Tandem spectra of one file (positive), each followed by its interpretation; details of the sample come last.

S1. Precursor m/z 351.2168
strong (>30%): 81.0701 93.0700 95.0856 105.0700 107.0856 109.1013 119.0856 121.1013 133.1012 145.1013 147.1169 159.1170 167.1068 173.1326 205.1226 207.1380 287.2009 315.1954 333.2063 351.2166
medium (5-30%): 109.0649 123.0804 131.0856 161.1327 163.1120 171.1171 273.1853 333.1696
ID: Ion C20H31O5+, likely [M+H]+ of C20H30O5; structure open. (p = 0.83). Observed at 8.9 min.
Peaks: 351.2166 = precursor; 333.2063 = C20H29O4+ (loss of H2O); 315.1954 = C20H27O3+ (loss of 2 H2O); 287.2009 = C19H27O2+ (loss of CH2O2 + H2O); 273.1853 = C18H25O2+ (loss of C2H6O3); 207.1380 = C13H19O2+ (loss of C7H12O3); 205.1226 = C13H17O2+ (loss of C7H14O3); 173.1326 = C13H17+ (loss of C7H14O5); 171.1171 = C13H15+ (loss of C7H16O5); 167.1068 = C10H15O2+ (loss of C10H16O3); 163.1120 = C11H15O+ (loss of C9H16O4); 161.1327 = C12H17+ (loss of C8H14O5); 159.1170 = C12H15+ (loss of C8H16O5); 147.1169 = C11H15+; 145.1013 = C11H13+; 133.1012 = C10H13+; 131.0856 = C10H11+; 123.0804 = C8H11O+; 121.1013 = C9H13+; 119.0856 = C9H11+; 109.1013 = C8H13+; 109.0649 = C7H9O+; 107.0856 = C8H11+; 105.0700 = C8H9+; 95.0856 = C7H11+; 93.0700 = C7H9+; 81.0701 = C6H9+

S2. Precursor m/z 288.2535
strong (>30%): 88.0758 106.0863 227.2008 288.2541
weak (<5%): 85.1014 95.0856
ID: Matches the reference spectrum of Lauryl diethanolamide. Formula C16H33NO3, ion [M+H]+, structure C(O)CN(CCO)C(=O)CCCCCCCCCCC. Chain, branch and double-bond positions are not determined. Compound class: Fatty Acyls. Observed at 9.0 min.
Peaks: 288.2541 = precursor; 227.2008 = C14H27O2+ (loss of C2H7NO); 106.0863 = C4H12NO2+ (loss of C12H22O); 95.0856 = C7H11+ (loss of C9H23NO3); 88.0758 = C4H10NO+; 85.1014 = C6H13+

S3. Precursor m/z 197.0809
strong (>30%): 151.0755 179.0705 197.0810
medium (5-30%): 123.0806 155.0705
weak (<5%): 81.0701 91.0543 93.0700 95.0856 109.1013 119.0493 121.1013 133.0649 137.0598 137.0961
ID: [M+H]+ of Xanthoxylin (C10H12O4); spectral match. COc1cc(O)c(C(C)=O)c(OC)c1. Compound class: Organic oxygen compounds > Organooxygen compounds. Observed at 9.0 min.
Peaks: 197.0810 = precursor; 179.0705 = C10H11O3+ (loss of H2O); 155.0705 = C8H11O3+ (loss of C2H2O); 151.0755 = C9H11O2+ (loss of CH2O2); 137.0598 = C8H9O2+ (loss of C2H4O2); 133.0649 = C9H9O+ (loss of CH2O2 + H2O); 123.0806 = C8H11O+ (loss of C2H2O3); 119.0493 = C8H7O+ (loss of C2H6O3); 93.0700 = C7H9+ (loss of C3H4O4); 91.0543 = C7H7+ (loss of C3H6O4)

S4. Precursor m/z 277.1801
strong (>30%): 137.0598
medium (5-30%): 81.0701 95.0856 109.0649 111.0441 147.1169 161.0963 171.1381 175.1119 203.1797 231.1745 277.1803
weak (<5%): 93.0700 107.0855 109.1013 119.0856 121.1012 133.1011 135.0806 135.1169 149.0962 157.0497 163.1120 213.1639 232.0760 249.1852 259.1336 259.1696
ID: Composition C17H25O3+; not identified further. (p = 1.00). Observed at 9.0 min.
Peaks: 277.1803 = precursor; 259.1696 = C17H23O2+ (loss of H2O); 249.1852 = C16H25O2+ (loss of CO); 231.1745 = C16H23O+ (loss of CH2O2); 203.1797 = C15H23+ (loss of C2H2O3); 175.1119 = C12H15O+ (loss of C5H10O2); 171.1381 = C10H19O2+ (loss of C7H6O); 161.0963 = C11H13O+ (loss of C6H12O2); 149.0962 = C10H13O+ (loss of C7H12O2); 147.1169 = C11H15+ (loss of C6H10O3); 137.0598 = C8H9O2+ (loss of C9H16O); 135.1169 = C10H15+ (loss of C7H10O3); 133.1011 = C10H13+ (loss of C7H12O3); 121.1012 = C9H13+ (loss of C8H12O3); 119.0856 = C9H11+ (loss of C8H14O3); 111.0441 = C6H7O2+ (loss of C11H18O); 109.0649 = C7H9O+ (loss of C10H16O2); 107.0855 = C8H11+ (loss of C9H14O3); 95.0856 = C7H11+ (loss of C10H14O3); 81.0701 = C6H9+ (loss of C11H16O3)

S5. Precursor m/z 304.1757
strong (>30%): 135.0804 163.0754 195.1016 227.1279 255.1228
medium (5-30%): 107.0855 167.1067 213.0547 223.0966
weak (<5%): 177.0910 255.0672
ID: Composition C14H26NO6+; not identified further. (p = 1.00). Observed at 9.0 min.
Peaks: 255.1228 = C13H19O5+ (loss of CH7NO); 227.1279 = C12H19O4+ (loss of C2H7NO2); 223.0966 = C12H15O4+ (loss of C2H11NO2); 195.1016 = C11H15O3+ (loss of C3H11NO3); 167.1067 = C10H15O2+ (loss of C4H11NO4); 163.0754 = C10H11O2+ (loss of C4H15NO4); 135.0804 = C9H11O+ (loss of C5H15NO5); 107.0855 = C8H11+ (loss of C6H15NO6)

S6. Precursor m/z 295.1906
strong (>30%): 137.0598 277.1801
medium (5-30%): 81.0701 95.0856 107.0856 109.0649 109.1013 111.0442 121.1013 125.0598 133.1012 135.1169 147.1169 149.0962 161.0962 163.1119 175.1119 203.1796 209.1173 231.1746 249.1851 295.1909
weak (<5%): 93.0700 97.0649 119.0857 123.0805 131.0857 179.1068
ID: Composition C17H27O4+; not identified further. (p = 0.99). Observed at 9.0 min.
Peaks: 295.1909 = precursor; 277.1801 = C17H25O3+ (loss of H2O); 249.1851 = C16H25O2+ (loss of CH2O2); 231.1746 = C16H23O+ (loss of CH2O2 + H2O); 209.1173 = C12H17O3+ (loss of C5H10O); 203.1796 = C15H23+ (loss of C2H4O4); 179.1068 = C11H15O2+ (loss of C6H12O2); 175.1119 = C12H15O+ (loss of C5H12O3); 163.1119 = C11H15O+ (loss of C6H12O3); 161.0962 = C11H13O+ (loss of C6H14O3); 149.0962 = C10H13O+ (loss of C7H14O3); 147.1169 = C11H15+ (loss of C6H12O4); 137.0598 = C8H9O2+ (loss of C9H18O2); 135.1169 = C10H15+ (loss of C7H12O4); 133.1012 = C10H13+ (loss of C7H14O4); 131.0857 = C10H11+ (loss of C7H16O4); 125.0598 = C7H9O2+ (loss of C10H18O2); 123.0805 = C8H11O+ (loss of C9H16O3); 121.1013 = C9H13+ (loss of C8H14O4); 119.0857 = C9H11+ (loss of C8H16O4); 111.0442 = C6H7O2+ (loss of C11H20O2); 109.1013 = C8H13+ (loss of C9H14O4); 109.0649 = C7H9O+ (loss of C10H18O3); 107.0856 = C8H11+ (loss of C9H16O4); 97.0649 = C6H9O+ (loss of C11H18O3); 95.0856 = C7H11+; 93.0700 = C7H9+; 81.0701 = C6H9+

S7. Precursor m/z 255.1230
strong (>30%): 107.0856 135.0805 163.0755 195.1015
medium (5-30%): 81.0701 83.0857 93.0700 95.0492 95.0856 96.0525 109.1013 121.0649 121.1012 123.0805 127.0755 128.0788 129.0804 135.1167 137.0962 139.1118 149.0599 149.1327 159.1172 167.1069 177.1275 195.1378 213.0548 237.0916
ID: Composition C13H19O5+; not identified further. (p = 1.00). Observed at 9.0 min.
Peaks: 195.1015 = C11H15O3+ (loss of C2H4O2); 177.1275 = C12H17O+ (loss of CH2O4); 167.1069 = C10H15O2+ (loss of C3H4O3); 163.0755 = C10H11O2+ (loss of C3H8O3); 159.1172 = C12H15+ (loss of CH4O5); 149.1327 = C11H17+ (loss of C2H2O5); 149.0599 = C9H9O2+ (loss of C4H10O3); 139.1118 = C9H15O+ (loss of C4H4O4); 137.0962 = C9H13O+ (loss of C4H6O4); 135.1167 = C10H15+ (loss of C3H4O5); 135.0805 = C9H11O+ (loss of C4H8O4); 127.0755 = C7H11O2+ (loss of C6H8O3); 123.0805 = C8H11O+ (loss of C5H8O4); 121.1012 = C9H13+ (loss of C4H6O5); 121.0649 = C8H9O+ (loss of C5H10O4); 109.1013 = C8H13+ (loss of C5H6O5); 107.0856 = C8H11+ (loss of C5H8O5); 95.0856 = C7H11+ (loss of C6H8O5); 95.0492 = C6H7O+ (loss of C7H12O4); 93.0700 = C7H9+ (loss of C6H10O5); 83.0857 = C6H11+ (loss of C7H8O5); 81.0701 = C6H9+ (loss of C7H10O5)

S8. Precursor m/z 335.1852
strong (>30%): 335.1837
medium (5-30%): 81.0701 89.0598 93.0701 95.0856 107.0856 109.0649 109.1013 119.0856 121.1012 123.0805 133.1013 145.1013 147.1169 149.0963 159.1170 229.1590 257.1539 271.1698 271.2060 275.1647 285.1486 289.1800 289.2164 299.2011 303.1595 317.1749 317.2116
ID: Composition C19H27O5+; not identified further. (p = 1.00). Observed at 9.0 min.
Peaks: 335.1837 = precursor; 317.1749 = C19H25O4+ (loss of H2O); 303.1595 = C18H23O4+ (loss of CH4O); 289.1800 = C18H25O3+ (loss of CH2O2); 285.1486 = C18H21O3+ (loss of CH6O2); 275.1647 = C17H23O3+ (loss of C2H4O2); 271.1698 = C18H23O2+ (loss of CH2O2 + H2O); 257.1539 = C17H21O2+ (loss of C2H6O3); 229.1590 = C16H21O+ (loss of C3H6O4); 159.1170 = C12H15+ (loss of C7H12O5); 149.0963 = C10H13O+ (loss of C9H14O4); 147.1169 = C11H15+ (loss of C8H12O5); 145.1013 = C11H13+ (loss of C8H14O5); 133.1013 = C10H13+; 123.0805 = C8H11O+; 121.1012 = C9H13+; 119.0856 = C9H11+; 109.1013 = C8H13+; 109.0649 = C7H9O+; 107.0856 = C8H11+; 95.0856 = C7H11+; 93.0701 = C7H9+; 81.0701 = C6H9+

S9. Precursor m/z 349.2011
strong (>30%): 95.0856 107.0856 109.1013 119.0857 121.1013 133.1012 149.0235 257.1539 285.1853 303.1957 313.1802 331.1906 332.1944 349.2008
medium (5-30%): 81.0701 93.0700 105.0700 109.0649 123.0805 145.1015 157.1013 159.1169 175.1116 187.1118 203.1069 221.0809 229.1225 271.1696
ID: Ion C20H29O5+, likely [M+H]+ of C20H28O5; structure open. (p = 0.76). Observed at 9.0 min.
Peaks: 349.2008 = precursor; 331.1906 = C20H27O4+ (loss of H2O); 313.1802 = C20H25O3+ (loss of 2 H2O); 303.1957 = C19H27O3+ (loss of CH2O2); 285.1853 = C19H25O2+ (loss of CH2O2 + H2O); 271.1696 = C18H23O2+ (loss of C2H6O3); 257.1539 = C17H21O2+ (loss of C3H8O3); 229.1225 = C15H17O2+ (loss of C5H12O3); 221.0809 = C12H13O4+ (loss of C8H16O); 203.1069 = C13H15O2+ (loss of C7H14O3); 187.1118 = C13H15O+ (loss of C7H14O4); 175.1116 = C12H15O+ (loss of C8H14O4); 159.1169 = C12H15+ (loss of C8H14O5); 157.1013 = C12H13+ (loss of C8H16O5); 149.0235 = C8H5O3+; 145.1015 = C11H13+; 133.1012 = C10H13+; 123.0805 = C8H11O+; 121.1013 = C9H13+; 119.0857 = C9H11+; 109.1013 = C8H13+; 109.0649 = C7H9O+; 107.0856 = C8H11+; 105.0700 = C8H9+; 95.0856 = C7H11+; 93.0700 = C7H9+; 81.0701 = C6H9+

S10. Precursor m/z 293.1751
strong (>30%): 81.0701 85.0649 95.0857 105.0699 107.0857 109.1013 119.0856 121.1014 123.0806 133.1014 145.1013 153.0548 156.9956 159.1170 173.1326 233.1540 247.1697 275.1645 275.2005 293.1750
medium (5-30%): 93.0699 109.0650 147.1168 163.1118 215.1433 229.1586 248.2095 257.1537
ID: Composition C17H25O4+; not identified further. (p = 0.99). Observed at 9.1 min.
Peaks: 293.1750 = precursor; 275.1645 = C17H23O3+ (loss of H2O); 257.1537 = C17H21O2+ (loss of 2 H2O); 247.1697 = C16H23O2+ (loss of CH2O2); 233.1540 = C15H21O2+ (loss of C2H4O2); 229.1586 = C16H21O+ (loss of CH2O2 + H2O); 215.1433 = C15H19O+ (loss of C2H6O3); 173.1326 = C13H17+ (loss of C4H8O4); 163.1118 = C11H15O+ (loss of C6H10O3); 159.1170 = C12H15+ (loss of C5H10O4); 153.0548 = C8H9O3+ (loss of C9H16O); 147.1168 = C11H15+ (loss of C6H10O4); 145.1013 = C11H13+ (loss of C6H12O4); 133.1014 = C10H13+ (loss of C7H12O4); 123.0806 = C8H11O+ (loss of C9H14O3); 121.1014 = C9H13+ (loss of C8H12O4); 119.0856 = C9H11+ (loss of C8H14O4); 109.1013 = C8H13+ (loss of C9H12O4); 109.0650 = C7H9O+ (loss of C10H16O3); 107.0857 = C8H11+ (loss of C9H14O4); 105.0699 = C8H9+ (loss of C9H16O4); 95.0857 = C7H11+ (loss of C10H14O4); 93.0699 = C7H9+; 85.0649 = C5H9O+; 81.0701 = C6H9+

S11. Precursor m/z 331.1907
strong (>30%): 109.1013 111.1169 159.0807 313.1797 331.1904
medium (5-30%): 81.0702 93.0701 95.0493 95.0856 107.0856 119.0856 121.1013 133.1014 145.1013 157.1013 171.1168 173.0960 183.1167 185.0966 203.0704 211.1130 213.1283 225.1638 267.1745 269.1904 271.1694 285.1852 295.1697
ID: Composition C20H27O4+; not identified further. (p = 1.00) Co-elutes with S9, which gives this ion as a fragment: possibly formed in the source. Observed at 9.1 min.
Peaks: 331.1904 = precursor; 313.1797 = C20H25O3+ (loss of H2O); 295.1697 = C20H23O2+ (loss of 2 H2O); 285.1852 = C19H25O2+ (loss of CH2O2); 271.1694 = C18H23O2+ (loss of C2H4O2); 269.1904 = C19H25O+ (loss of CH2O3); 267.1745 = C19H23O+ (loss of CH2O2 + H2O); 225.1638 = C17H21+ (loss of C3H6O4); 213.1283 = C15H17O+ (loss of C5H10O3); 211.1130 = C15H15O+ (loss of C5H12O3); 203.0704 = C12H11O3+ (loss of C8H16O); 185.0966 = C13H13O+ (loss of C7H14O3); 183.1167 = C14H15+ (loss of C6H12O4); 173.0960 = C12H13O+ (loss of C8H14O3); 171.1168 = C13H15+ (loss of C7H12O4); 159.0807 = C11H11O+ (loss of C9H16O3); 157.1013 = C12H13+ (loss of C8H14O4); 145.1013 = C11H13+ (loss of C9H14O4); 133.1014 = C10H13+ (loss of C10H14O4); 121.1013 = C9H13+; 119.0856 = C9H11+; 111.1169 = C8H15+; 109.1013 = C8H13+; 107.0856 = C8H11+; 95.0856 = C7H11+; 95.0493 = C6H7O+; 93.0701 = C7H9+; 81.0702 = C6H9+

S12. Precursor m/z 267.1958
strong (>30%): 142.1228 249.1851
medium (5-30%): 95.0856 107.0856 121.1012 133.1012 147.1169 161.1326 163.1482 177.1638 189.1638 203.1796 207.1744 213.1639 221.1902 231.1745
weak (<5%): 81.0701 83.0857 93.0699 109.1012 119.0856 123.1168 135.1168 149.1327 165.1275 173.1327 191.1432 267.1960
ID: Ion C16H27O3+, likely [M+H]+ of C16H26O3; structure open. (p = 0.95). Observed at 9.1 min.
Peaks: 267.1960 = precursor; 249.1851 = C16H25O2+ (loss of H2O); 231.1745 = C16H23O+ (loss of 2 H2O); 221.1902 = C15H25O+ (loss of CH2O2); 213.1639 = C16H21+ (loss of 3 H2O); 207.1744 = C14H23O+ (loss of C2H4O2); 203.1796 = C15H23+ (loss of CH2O2 + H2O); 189.1638 = C14H21+ (loss of C2H6O3); 177.1638 = C13H21+ (loss of C3H6O3); 165.1275 = C11H17O+ (loss of C5H10O2); 163.1482 = C12H19+ (loss of C4H8O3); 161.1326 = C12H17+ (loss of C4H10O3); 147.1169 = C11H15+ (loss of C5H12O3); 133.1012 = C10H13+ (loss of C6H14O3); 121.1012 = C9H13+ (loss of C7H14O3); 119.0856 = C9H11+ (loss of C7H16O3); 107.0856 = C8H11+ (loss of C8H16O3); 95.0856 = C7H11+ (loss of C9H16O3)

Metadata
Source given for the study: environmental samples
Mass spectrometer: Q Exactive
Study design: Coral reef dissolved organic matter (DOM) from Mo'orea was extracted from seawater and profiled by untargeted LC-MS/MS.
Setting: coral reef, Mo'orea
Material: seawater DOM (PPL extract)
Method: Q Exactive LC-MS/MS, PPL extract
Data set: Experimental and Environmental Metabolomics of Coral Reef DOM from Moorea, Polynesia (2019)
